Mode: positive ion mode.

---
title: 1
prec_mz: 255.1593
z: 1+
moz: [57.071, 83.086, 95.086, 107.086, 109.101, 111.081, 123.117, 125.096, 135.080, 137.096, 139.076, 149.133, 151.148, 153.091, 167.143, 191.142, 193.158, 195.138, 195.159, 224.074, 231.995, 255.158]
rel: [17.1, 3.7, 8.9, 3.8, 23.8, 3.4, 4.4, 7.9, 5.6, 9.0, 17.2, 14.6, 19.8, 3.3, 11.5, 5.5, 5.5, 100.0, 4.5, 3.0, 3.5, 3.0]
ann: ["C4H9+ (loss of C10H14O4)", null, "C7H11+ (loss of C7H12O4)", null, "C8H13+ (loss of C6H10O4)", null, "C9H15+ (loss of C5H8O4)", "C8H13O+ (loss of C6H10O3)", "C9H11O+ (loss of C5H12O3)", "C9H13O+ (loss of C5H10O3)", "C8H11O2+ (loss of C6H12O2)", "C11H17+ (loss of C3H6O4)", "C11H19+ (loss of C3H4O4)", null, "C11H19O+ (loss of C3H4O3)", null, null, "C12H19O2+ (loss of C2H4O2)", null, null, null, "C14H23O4+ precursor"]
ID: C14H23O4+; most likely C14H22O4 as [M+H]+. No structure assigned. (p = 0.91). tR 7.7 min.

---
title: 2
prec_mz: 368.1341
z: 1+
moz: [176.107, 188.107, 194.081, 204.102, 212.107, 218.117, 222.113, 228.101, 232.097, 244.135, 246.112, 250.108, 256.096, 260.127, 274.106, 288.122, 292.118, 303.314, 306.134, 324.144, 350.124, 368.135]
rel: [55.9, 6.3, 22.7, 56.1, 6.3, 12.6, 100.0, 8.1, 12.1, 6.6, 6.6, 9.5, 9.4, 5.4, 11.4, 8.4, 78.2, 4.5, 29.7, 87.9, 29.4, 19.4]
ann: ["C11H14NO+ (loss of C6H8O7)", "C12H14NO+ (loss of C5H8O7)", "C10H12NO3+ (loss of C7H10O5)", "C12H14NO2+ (loss of C5H8O6)", "C14H14NO+ (loss of C3H8O7)", null, "C12H16NO3+ (loss of C5H6O5)", null, "C13H14NO3+ (loss of C4H8O5)", "C15H18NO2+ (loss of C2H4O6)", null, "C13H16NO4+ (loss of C4H6O4)", null, null, "C12H18O7+•", null, "C15H18NO5+ (loss of C2H4O3)", null, "C16H20NO5+ (loss of CH2O3)", null, "C17H20NO7+ (loss of H2O)", "C17H22NO8+ precursor"]
ID: C17H22NO8+; most likely C17H21NO8 as [M+H]+. No structure assigned. (p = 0.91). tR 3.4 min.

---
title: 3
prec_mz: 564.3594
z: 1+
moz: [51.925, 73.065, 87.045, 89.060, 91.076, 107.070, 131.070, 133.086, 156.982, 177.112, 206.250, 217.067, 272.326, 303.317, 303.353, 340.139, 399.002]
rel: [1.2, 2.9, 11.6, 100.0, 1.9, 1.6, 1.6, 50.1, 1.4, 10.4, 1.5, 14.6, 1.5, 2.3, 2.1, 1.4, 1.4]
ann: [null, "C4H9O+", "C4H7O2+", "C4H9O2+", "C4H11O2+", null, "C6H11O3+", "C6H13O3+", null, "C8H17O4+", null, null, null, null, null, null, null]
ID: [M+NH4]+ of C24H50O13. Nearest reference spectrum dodecaethylene glycol, OCCOCCOCCOCCOCCOCCOCCOCCOCCOCCOCCOCCO; the fit is partial, so an isomer is as likely. (Organooxygen compounds). tR 3.7 min.

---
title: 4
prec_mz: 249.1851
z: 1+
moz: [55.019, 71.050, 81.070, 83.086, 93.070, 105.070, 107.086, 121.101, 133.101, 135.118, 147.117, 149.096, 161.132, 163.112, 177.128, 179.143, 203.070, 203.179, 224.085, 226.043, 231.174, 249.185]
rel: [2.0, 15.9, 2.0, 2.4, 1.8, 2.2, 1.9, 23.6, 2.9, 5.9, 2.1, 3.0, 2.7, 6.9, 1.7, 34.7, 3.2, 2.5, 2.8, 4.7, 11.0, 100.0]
ann: ["C3H3O+ (loss of C13H22O)", "C4H7O+ (loss of C12H18O)", "C6H9+ (loss of C10H16O2)", "C6H11+ (loss of C10H14O2)", "C7H9+ (loss of C9H16O2)", "C8H9+ (loss of C8H16O2)", "C8H11+ (loss of C8H14O2)", "C9H13+ (loss of C7H12O2)", "C10H13+ (loss of C6H12O2)", "C10H15+ (loss of C6H10O2)", "C11H15+ (loss of C5H10O2)", "C10H13O+ (loss of C6H12O)", "C12H17+ (loss of C4H8O2)", "C11H15O+ (loss of C5H10O)", "C12H17O+ (loss of C4H8O)", "C12H19O+ (loss of C4H6O)", null, "C15H23+ (loss of CH2O2)", null, null, "C16H23O+ (loss of H2O)", "C16H25O2+ precursor"]
ID: Composition C16H25O2+; not identified further. (p = 0.99). tR 9.5 min.

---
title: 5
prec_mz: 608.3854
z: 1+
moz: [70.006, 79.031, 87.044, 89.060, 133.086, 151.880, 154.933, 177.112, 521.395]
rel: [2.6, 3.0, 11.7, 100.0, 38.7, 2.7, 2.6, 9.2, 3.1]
ann: [null, null, "C4H7O2+", "C4H9O2+ from *CCOCCO", "C6H13O3+ from *CCOCCOCCO", null, null, null, null]
ID: [M+NH4]+ of C26H54O14: HO-PEG13-OH, OCCOCCOCCOCCOCCOCCOCCOCCOCCOCCOCCOCCOCCO. Class: Organooxygen compounds. (p = 0.96). tR 3.9 min.
Candidates for C26H54O14 [M+NH4]+, with the chance of each: 0.96 HO-PEG13-OH, OCCOCCOCCOCCOCCOCCOCCOCCOCCOCCOCCOCCOCCO; 0.04 other

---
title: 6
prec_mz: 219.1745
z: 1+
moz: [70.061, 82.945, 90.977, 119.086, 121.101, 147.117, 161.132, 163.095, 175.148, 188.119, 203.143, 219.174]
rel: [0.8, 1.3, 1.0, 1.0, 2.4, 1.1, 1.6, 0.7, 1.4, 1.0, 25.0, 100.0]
ann: [null, null, null, "C9H11+ (loss of C6H12O)", "C9H13+ (loss of C6H10O)", "C11H15+ (loss of C4H8O)", null, null, "C13H19+ (loss of C2H4O)", null, "C14H19O+ (loss of CH4)", "C15H23O+ precursor"]
ID: C15H23O+; most likely C15H22O as [M+H]+. No structure assigned. (p = 0.91). tR 9.3 min.
Candidates for C15H22O [M+H]+, with the chance of each: 0.16 3,5-Di-tert-butylbenzaldehyde, CC(C)(C)c1cc(C=O)cc(C(C)(C)C)c1; 0.84 other

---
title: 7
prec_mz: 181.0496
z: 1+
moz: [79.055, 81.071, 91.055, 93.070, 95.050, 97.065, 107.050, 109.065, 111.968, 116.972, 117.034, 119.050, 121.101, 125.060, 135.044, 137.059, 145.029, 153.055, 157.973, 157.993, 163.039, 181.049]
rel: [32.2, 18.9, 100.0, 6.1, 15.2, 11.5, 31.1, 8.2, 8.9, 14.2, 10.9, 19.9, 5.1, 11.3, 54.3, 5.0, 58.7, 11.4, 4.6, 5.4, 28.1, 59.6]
ann: ["C6H7+ (loss of C3H2O4)", "C6H9+ (loss of C3O4)", "C7H7+ (loss of C2H2O4)", "C7H9+ (loss of C2O4)", "C6H7O+ (loss of C3H2O3)", "C6H9O+ (loss of C3O3)", "C7H7O+ (loss of C2H2O3)", "C7H9O+ (loss of C2O3)", null, null, "C8H5O+ (loss of CH2O2 + H2O)", "C8H7O+ (loss of CH2O3)", null, "C7H9O2+ (loss of C2O2)", "C8H7O2+ (loss of CH2O2)", null, "C9H5O2+ (loss of 2 H2O)", "C8H9O3+ (loss of CO)", null, null, "C9H7O3+ (loss of H2O)", "C9H9O4+ precursor"]
ID: Composition C9H9O4+; not identified further. (p = 1.00). tR 7.1 min.

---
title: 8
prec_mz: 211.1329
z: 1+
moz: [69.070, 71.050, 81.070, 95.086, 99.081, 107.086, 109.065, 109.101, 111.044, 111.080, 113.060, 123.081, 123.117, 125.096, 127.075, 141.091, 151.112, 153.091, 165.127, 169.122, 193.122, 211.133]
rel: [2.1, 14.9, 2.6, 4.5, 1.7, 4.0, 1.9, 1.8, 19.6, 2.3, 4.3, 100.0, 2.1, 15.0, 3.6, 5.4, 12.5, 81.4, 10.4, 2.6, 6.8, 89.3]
ann: [null, "C4H7O+ (loss of C8H12O2)", null, "C7H11+ (loss of C5H8O3)", null, "C8H11+ (loss of C4H8O3)", null, null, "C6H7O2+ (loss of C6H12O)", null, "C6H9O2+ (loss of C6H10O)", "C8H11O+ (loss of C4H8O2)", null, "C8H13O+ (loss of C4H6O2)", null, "C8H13O2+ (loss of C4H6O)", "C10H15O+ (loss of C2H4O2)", "C9H13O2+ (loss of C3H6O)", "C11H17O+ (loss of CH2O2)", null, "C12H17O2+ (loss of H2O)", "C12H19O3+ precursor"]
ID: Composition C12H19O3+; not identified further. (p = 1.00). tR 6.1 min.

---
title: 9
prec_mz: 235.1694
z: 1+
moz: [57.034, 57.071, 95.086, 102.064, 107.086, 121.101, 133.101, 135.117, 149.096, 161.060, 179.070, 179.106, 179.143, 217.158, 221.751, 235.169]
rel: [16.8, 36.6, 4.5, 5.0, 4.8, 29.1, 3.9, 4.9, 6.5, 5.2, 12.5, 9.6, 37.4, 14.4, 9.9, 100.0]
ann: ["C3H5O+ (loss of C12H18O)", "C4H9+ (loss of C11H14O2)", "C7H11+ (loss of C8H12O2)", null, "C8H11+ (loss of C7H12O2)", "C9H13+ (loss of C6H10O2)", "C10H13+ (loss of C5H10O2)", "C10H15+ (loss of C5H8O2)", null, null, null, "C11H15O2+ (loss of C4H8)", "C12H19O+ (loss of C3H4O)", null, null, "C15H23O2+ precursor"]
ID: C15H23O2+; most likely C15H22O2 as [M+H]+. No structure assigned. (p = 0.94). tR 8.9 min.

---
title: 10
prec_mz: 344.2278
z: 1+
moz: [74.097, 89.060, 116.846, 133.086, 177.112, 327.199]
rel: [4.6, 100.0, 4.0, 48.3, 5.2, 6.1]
ann: [null, "C4H9O2+ from *CCOCCO", null, "C6H13O3+ from *CCOCCOCCO", null, null]
ID: [M+NH4]+ of C14H30O8: heptaethylene glycol, OCCOCCOCCOCCOCCOCCOCCO. Class: Organooxygen compounds. (p = 0.95). tR 2.4 min.
Candidates for C14H30O8 [M+NH4]+, with the chance of each: 0.95 heptaethylene glycol, OCCOCCOCCOCCOCCOCCOCCO; 0.05 other

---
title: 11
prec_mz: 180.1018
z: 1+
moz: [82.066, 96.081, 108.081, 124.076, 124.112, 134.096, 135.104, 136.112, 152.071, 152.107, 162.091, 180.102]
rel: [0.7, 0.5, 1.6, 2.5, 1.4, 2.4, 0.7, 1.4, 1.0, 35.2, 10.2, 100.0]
ann: [null, null, "C7H10N+ (loss of C3H4O2)", "C7H10NO+ (loss of C3H4O)", null, "C9H12N+ (loss of CH2O2)", null, "C9H14N+ (loss of CO2)", null, "C9H14NO+ (loss of CO)", "C10H12NO+ (loss of H2O)", "C10H14NO2+ precursor"]
ID: Composition C10H14NO2+; not identified further. (p = 1.00). tR 2.7 min.

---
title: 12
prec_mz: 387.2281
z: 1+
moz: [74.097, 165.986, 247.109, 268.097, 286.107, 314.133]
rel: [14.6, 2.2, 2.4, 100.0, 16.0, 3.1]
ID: Not annotated. tR 9.3 min.

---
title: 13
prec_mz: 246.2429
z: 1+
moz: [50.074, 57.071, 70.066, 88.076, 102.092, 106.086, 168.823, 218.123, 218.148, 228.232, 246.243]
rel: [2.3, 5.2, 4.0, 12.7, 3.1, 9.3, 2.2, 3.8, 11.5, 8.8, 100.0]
ann: [null, "C4H9+ (loss of C10H23NO2)", null, null, null, null, null, null, null, "C14H30NO+ (loss of H2O)", "C14H32NO2+ precursor"]
ID: Composition C14H32NO2+; not identified further. (p = 1.00). tR 5.9 min.

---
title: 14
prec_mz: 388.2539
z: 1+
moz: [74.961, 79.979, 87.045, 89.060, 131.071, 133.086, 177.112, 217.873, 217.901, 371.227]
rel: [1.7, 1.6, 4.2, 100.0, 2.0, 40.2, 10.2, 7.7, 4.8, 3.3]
ann: [null, null, "C4H7O2+", "C4H9O2+ from *CCOCCO", null, "C6H13O3+ from *CCOCCOCCO", "C8H17O4+ from *CCOCCOCCOCCO", null, null, null]
ID: [M+NH4]+ of C16H34O9: Octaethylene glycol, OCCOCCOCCOCCOCCOCCOCCOCCO. Class: Organooxygen compounds. (p = 0.91). tR 2.8 min.
Candidates for C16H34O9 [M+NH4]+, with the chance of each: 0.91 Octaethylene glycol, OCCOCCOCCOCCOCCOCCOCCOCCO; 0.09 other

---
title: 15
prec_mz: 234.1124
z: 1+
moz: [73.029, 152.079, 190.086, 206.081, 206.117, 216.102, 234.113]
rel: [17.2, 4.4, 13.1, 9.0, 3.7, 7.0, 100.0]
ann: ["C3H5O2+ (loss of C10H11NO)", null, "C11H12NO2+ (loss of C2H4O)", "C11H12NO3+ (loss of C2H4)", null, "C13H14NO2+ (loss of H2O)", "C13H16NO3+ precursor"]
ID: Composition C13H16NO3+; not identified further. (p = 0.95). tR 9.2 min.
Candidates, with the chance of each: 0.12 2,4-dimethyl-6-(2-oxopropyl)-1,4-benzoxazin-3-one, CC(=O)Cc1ccc2c(c1)N(C)C(=O)C(C)O2 as [M+H]+; 0.03 7-[(2-methylprop-2-en-1-yl)oxy]-2H-chromen-2-one, C=C(C)COc1ccc2ccc(=O)oc2c1 as [M+NH4]+; 0.85 other

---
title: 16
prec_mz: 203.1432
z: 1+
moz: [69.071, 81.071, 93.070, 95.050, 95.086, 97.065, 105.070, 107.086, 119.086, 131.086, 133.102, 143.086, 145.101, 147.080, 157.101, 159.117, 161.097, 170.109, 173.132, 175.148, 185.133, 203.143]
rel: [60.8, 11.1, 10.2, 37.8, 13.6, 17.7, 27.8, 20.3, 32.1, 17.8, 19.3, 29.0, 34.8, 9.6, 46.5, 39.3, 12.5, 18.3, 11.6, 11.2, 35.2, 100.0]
ann: ["C5H9+ (loss of C9H10O)", "C6H9+ (loss of C8H10O)", "C7H9+ (loss of C7H10O)", "C6H7O+ (loss of C8H12)", "C7H11+ (loss of C7H8O)", "C6H9O+ (loss of C8H10)", "C8H9+ (loss of C6H10O)", "C8H11+ (loss of C6H8O)", "C9H11+ (loss of C5H8O)", "C10H11+ (loss of C4H8O)", "C10H13+ (loss of C4H6O)", "C11H11+ (loss of C3H8O)", "C11H13+ (loss of C3H6O)", null, "C12H13+ (loss of C2H6O)", "C12H15+ (loss of C2H4O)", "C11H13O+ (loss of C3H6)", null, "C13H17+ (loss of CH2O)", "C13H19+ (loss of CO)", "C14H17+ (loss of H2O)", "C14H19O+ precursor"]
ID: Composition C14H19O+; not identified further. (p = 1.00). tR 9.6 min.

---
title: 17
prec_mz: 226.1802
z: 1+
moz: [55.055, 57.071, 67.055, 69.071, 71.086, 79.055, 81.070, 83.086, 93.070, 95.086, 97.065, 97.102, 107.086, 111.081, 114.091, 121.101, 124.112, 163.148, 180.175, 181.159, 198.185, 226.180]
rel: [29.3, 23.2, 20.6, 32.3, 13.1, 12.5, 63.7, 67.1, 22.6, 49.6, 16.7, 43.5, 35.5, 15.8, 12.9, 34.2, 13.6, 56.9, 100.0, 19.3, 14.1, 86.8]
ann: ["C4H7+ (loss of C9H17NO2)", "C4H9+ (loss of C9H15NO2)", "C5H7+ (loss of C8H17NO2)", "C5H9+ (loss of C8H15NO2)", "C5H11+ (loss of C8H13NO2)", "C6H7+ (loss of C7H17NO2)", "C6H9+ (loss of C7H15NO2)", "C6H11+ (loss of C7H13NO2)", "C7H9+ (loss of C6H15NO2)", "C7H11+ (loss of C6H13NO2)", "C6H9O+ (loss of C7H15NO)", "C7H13+ (loss of C6H11NO2)", "C8H11+ (loss of C5H13NO2)", "C7H11O+ (loss of C6H13NO)", "C6H12NO+ (loss of C7H12O)", "C9H13+ (loss of C4H11NO2)", "C8H14N+ (loss of C5H10O2)", "C12H19+ (loss of CH5NO2)", "C12H22N+ (loss of CH2O2)", "C12H21O+ (loss of CH3NO)", null, "C13H24NO2+ precursor"]
ID: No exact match. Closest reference: FA 13:1;O2 ([M+H-H2O]+ 227.1642), shifted by -0.9840 (+HN -O). (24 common, 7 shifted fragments) That gives C13H24NO2+. Most simply O replaced by NH (such as acid to amide), position undetermined. The formula is firmer than the structure. tR 6.8 min.

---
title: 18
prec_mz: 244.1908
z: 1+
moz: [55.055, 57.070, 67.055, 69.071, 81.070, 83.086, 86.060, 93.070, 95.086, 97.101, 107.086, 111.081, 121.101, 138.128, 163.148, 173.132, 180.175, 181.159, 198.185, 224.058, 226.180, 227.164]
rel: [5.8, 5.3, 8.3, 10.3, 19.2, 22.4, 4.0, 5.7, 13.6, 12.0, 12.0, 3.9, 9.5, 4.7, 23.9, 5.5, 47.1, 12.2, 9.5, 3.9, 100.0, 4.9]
ann: ["C4H7+ (loss of C9H19NO3)", "C4H9+ (loss of C9H17NO3)", "C5H7+ (loss of C8H19NO3)", "C5H9+ (loss of C8H17NO3)", "C6H9+ (loss of C7H17NO3)", "C6H11+ (loss of C7H15NO3)", null, "C7H9+ (loss of C6H17NO3)", "C7H11+ (loss of C6H15NO3)", "C7H13+ (loss of C6H13NO3)", "C8H11+ (loss of C5H15NO3)", null, "C9H13+ (loss of C4H13NO3)", "C9H16N+ (loss of C4H10O3)", "C12H19+ (loss of CH7NO3)", "C13H17+ (loss of H9NO3)", "C12H22N+ (loss of CH2O2 + H2O)", "C12H21O+ (loss of CH5NO2)", null, null, "C13H24NO2+ (loss of H2O)", "C13H23O3+ (loss of NH3)"]
ID: C13H26NO3+; most likely C13H25NO3 as [M+H]+. No structure assigned. Class: Fatty Acyls. (p = 0.98). tR 6.8 min.
Candidates for C13H25NO3 [M+H]+, with the chance of each: 0.21 13-amino-13-oxotridecanoic acid, NC(=O)CCCCCCCCCCCC(=O)O (in silico); 0.79 other

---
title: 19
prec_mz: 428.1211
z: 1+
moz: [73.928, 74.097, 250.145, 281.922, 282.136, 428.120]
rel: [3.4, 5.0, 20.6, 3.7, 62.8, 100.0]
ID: No confident match or formula. tR 4.2 min.

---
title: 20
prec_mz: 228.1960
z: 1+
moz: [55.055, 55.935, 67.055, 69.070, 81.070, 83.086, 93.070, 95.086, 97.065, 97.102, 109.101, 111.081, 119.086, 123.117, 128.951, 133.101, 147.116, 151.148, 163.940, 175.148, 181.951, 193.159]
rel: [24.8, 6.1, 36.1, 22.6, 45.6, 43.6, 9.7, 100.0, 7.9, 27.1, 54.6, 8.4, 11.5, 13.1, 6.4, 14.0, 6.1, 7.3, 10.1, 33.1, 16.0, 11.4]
ann: ["C4H7+ (loss of C9H19NO2)", null, "C5H7+ (loss of C8H19NO2)", "C5H9+ (loss of C8H17NO2)", "C6H9+ (loss of C7H17NO2)", "C6H11+ (loss of C7H15NO2)", "C7H9+ (loss of C6H17NO2)", "C7H11+ (loss of C6H15NO2)", "C6H9O+ (loss of C7H17NO)", "C7H13+ (loss of C6H13NO2)", "C8H13+ (loss of C5H13NO2)", "C7H11O+ (loss of C6H15NO)", "C9H11+ (loss of C4H15NO2)", "C9H15+ (loss of C4H11NO2)", null, "C10H13+ (loss of C3H13NO2)", "C11H15+ (loss of C2H11NO2)", "C11H19+ (loss of C2H7NO2)", null, "C13H19+ (loss of 2 H2O + NH3)", null, "C13H21O+ (loss of H2O + NH3)"]
ID: Composition C13H26NO2+; not identified further. (p = 1.00). tR 7.6 min.

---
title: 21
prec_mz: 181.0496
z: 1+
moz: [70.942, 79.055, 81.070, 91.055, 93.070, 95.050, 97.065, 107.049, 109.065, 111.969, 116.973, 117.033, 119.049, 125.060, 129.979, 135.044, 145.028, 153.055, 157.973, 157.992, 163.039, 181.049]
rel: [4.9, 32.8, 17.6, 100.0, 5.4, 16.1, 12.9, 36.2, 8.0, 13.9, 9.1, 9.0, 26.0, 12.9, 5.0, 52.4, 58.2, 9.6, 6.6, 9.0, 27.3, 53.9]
ann: [null, "C6H7+ (loss of C3H2O4)", "C6H9+ (loss of C3O4)", "C7H7+ (loss of C2H2O4)", "C7H9+ (loss of C2O4)", "C6H7O+ (loss of C3H2O3)", "C6H9O+ (loss of C3O3)", "C7H7O+ (loss of C2H2O3)", "C7H9O+ (loss of C2O3)", null, null, "C8H5O+ (loss of CH2O2 + H2O)", "C8H7O+ (loss of CH2O3)", "C7H9O2+ (loss of C2O2)", null, "C8H7O2+ (loss of CH2O2)", "C9H5O2+ (loss of 2 H2O)", "C8H9O3+ (loss of CO)", null, null, "C9H7O3+ (loss of H2O)", "C9H9O4+ precursor"]
ID: Composition C9H9O4+; not identified further. (p = 1.00). tR 5.1 min.

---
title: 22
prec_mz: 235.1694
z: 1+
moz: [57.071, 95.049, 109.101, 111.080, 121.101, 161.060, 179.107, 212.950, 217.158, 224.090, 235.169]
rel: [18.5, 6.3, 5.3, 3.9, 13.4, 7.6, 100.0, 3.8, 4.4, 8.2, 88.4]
ann: ["C4H9+ (loss of C11H14O2)", "C6H7O+ (loss of C9H16O)", "C8H13+ (loss of C7H10O2)", null, "C9H13+ (loss of C6H10O2)", null, "C11H15O2+ (loss of C4H8)", null, null, null, "C15H23O2+ precursor"]
ID: Composition C15H23O2+; not identified further. (p = 1.00). tR 9.5 min.

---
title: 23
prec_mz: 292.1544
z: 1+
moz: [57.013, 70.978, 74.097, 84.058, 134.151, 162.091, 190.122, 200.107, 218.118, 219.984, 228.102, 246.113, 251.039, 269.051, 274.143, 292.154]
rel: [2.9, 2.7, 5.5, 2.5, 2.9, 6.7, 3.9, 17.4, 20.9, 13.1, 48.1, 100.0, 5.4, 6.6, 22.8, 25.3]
ann: [null, null, "C4H12N+", null, null, "C10H12NO+ (loss of C6H10O3)", null, "C13H14NO+ (loss of C3H8O3)", "C13H16NO2+ (loss of C3H6O2)", null, null, "C14H16NO3+ (loss of C2H6O)", null, null, null, "C16H22NO4+ precursor"]
ID: C16H22NO4+; most likely C16H21NO4 as [M+H]+. No structure assigned. (p = 0.96). tR 4.6 min.

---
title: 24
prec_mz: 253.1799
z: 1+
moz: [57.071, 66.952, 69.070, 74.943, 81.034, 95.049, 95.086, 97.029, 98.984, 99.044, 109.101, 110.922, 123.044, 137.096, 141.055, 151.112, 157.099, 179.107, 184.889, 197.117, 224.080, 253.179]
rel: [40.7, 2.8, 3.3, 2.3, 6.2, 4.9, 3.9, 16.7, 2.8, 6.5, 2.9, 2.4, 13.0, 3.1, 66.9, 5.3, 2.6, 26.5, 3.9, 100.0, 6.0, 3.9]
ann: ["C4H9+ (loss of C11H16O3)", null, null, null, "C5H5O+ (loss of C10H20O2)", "C6H7O+ (loss of C9H18O2)", null, "C5H5O2+ (loss of C10H20O)", null, "C5H7O2+ (loss of C10H18O)", null, null, "C7H7O2+ (loss of C8H18O)", null, "C7H9O3+ (loss of C8H16)", "C10H15O+ (loss of C5H10O2)", null, "C11H15O2+ (loss of C4H10O)", null, "C11H17O3+ (loss of C4H8)", null, "C15H25O3+ precursor"]
ID: C15H25O3+; most likely C15H24O3 as [M+H]+. No structure assigned. (p = 0.95). tR 9.5 min.
Candidates for C15H24O3 [M+H]+, with the chance of each: 0.09 5,7-ditert-butyl-8-oxabicyclo[3.2.1]octane-3,6-dione, CC(C)(C)C1C(=O)C2(C(C)(C)C)CC(=O)CC1O2; 0.04 CC(C)(C)CC(=O)C=CC=CC(=O)OC(C)(C)C (in silico); 0.87 other

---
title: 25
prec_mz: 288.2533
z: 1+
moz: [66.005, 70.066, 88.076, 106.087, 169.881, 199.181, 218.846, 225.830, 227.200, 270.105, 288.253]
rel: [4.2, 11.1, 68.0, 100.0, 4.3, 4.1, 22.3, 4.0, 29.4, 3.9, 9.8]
ann: [null, "C4H8N+", "C4H10NO+", "C4H12NO2+ (loss of C12H22O)", null, null, null, null, null, null, "C16H34NO3+ precursor"]
ID: [M+H]+ of C16H33NO3: Lauryl diethanolamide, CCCCCCCCCCCC(=O)N(CCO)CCO, or an isomer much like it. Class: Fatty Acyls. (p = 0.97). tR 9.2 min.
Candidates for C16H33NO3 [M+H]+, with the chance of each: 0.10 Lauryl diethanolamide, CCCCCCCCCCCC(=O)N(CCO)CCO; 0.90 other

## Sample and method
MS platform: Q Exactive
Study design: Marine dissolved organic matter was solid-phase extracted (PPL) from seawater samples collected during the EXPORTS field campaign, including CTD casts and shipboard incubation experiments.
This injection: run type: pooled QC; method: LC-MS/MS positive mode, Q Exactive
Study: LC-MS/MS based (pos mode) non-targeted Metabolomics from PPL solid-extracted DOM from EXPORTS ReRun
